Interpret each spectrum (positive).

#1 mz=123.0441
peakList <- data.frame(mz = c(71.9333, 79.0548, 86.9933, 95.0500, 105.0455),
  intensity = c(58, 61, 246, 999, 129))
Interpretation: C7H7O2+; most likely C7H6O2 as [M+H]+. No structure assigned. Estimated probability 0.97. Retention 2.2 min.
Chance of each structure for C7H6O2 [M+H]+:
- 4-hydroxybenzaldehyde, O=Cc1ccc(O)cc1: 0.11
- none of these: 0.89

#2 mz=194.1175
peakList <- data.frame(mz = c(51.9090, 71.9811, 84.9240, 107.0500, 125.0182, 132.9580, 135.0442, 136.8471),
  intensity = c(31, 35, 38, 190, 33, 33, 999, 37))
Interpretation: The ion is C11H16NO2+. Estimated probability 0.98. Retention 3.7 min.

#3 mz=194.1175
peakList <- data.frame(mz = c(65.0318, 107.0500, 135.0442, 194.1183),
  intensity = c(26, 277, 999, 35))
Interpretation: The ion is C11H16NO2+. Estimated probability 0.98. Retention 3.7 min.

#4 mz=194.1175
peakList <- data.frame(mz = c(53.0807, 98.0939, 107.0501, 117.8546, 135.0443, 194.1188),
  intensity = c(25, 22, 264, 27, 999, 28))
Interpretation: The ion is C11H16NO2+. Estimated probability 0.98. Retention 3.8 min.

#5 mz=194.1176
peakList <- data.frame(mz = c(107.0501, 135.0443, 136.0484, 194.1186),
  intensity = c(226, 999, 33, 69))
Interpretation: The ion is C11H16NO2+. Estimated probability 0.99. Retention 3.9 min.

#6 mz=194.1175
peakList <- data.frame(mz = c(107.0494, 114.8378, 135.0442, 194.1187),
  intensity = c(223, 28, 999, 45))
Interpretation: The ion is C11H16NO2+. Estimated probability 0.98. Retention 4.1 min.

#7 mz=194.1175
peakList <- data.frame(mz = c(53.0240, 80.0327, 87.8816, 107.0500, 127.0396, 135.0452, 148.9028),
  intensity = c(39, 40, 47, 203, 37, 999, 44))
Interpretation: The ion is C11H16NO2+. Estimated probability 0.99. Retention 4.2 min.

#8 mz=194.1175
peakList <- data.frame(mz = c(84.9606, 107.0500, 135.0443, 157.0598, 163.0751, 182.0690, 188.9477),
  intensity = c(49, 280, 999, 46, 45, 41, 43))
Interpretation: The ion is C11H16NO2+. Estimated probability 0.99. Retention 4.3 min.

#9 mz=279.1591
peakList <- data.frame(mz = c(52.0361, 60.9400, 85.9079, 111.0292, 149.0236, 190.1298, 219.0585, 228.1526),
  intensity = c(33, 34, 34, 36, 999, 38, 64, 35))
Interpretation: C16H23O4+; most likely C16H22O4 as [M+H]+. No structure assigned. Likely class: Benzene and substituted derivatives. Estimated probability 0.96. Retention 4.6 min.
Chance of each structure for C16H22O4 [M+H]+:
- Diisobutyl phthalate, CC(C)COC(=O)c1ccccc1C(=O)OCC(C)C: 0.30
- Dibutyl phthalate, CCCCOC(=O)c1ccccc1C(=O)OCCCC: 0.06
- Octyl hydrogen phthalate, CCCCCCCCOC(=O)c1ccccc1C(=O)O: 0.06
- MEHP, CCCCC(CC)COC(=O)c1ccccc1C(=O)O: 0.04
- none of these: 0.54

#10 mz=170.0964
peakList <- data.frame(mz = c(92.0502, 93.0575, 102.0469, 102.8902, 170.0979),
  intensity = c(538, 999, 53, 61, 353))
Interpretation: The ion is C12H12N+. Likely class: Benzene and substituted derivatives. Estimated probability 1.00. Retention 5.4 min.

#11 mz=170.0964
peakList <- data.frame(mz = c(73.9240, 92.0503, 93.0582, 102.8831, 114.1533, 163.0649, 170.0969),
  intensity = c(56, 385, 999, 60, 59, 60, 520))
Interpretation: The ion is C12H12N+. Likely class: Benzene and substituted derivatives. Estimated probability 1.00. Retention 6.0 min.

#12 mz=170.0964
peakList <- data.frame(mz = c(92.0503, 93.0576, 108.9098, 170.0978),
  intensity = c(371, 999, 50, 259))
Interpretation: The ion is C12H12N+. Estimated probability 1.00. Retention 6.1 min.

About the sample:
Instrument: Thermo Fusion
Run type: standard
Material: metabolite standards
Dataset: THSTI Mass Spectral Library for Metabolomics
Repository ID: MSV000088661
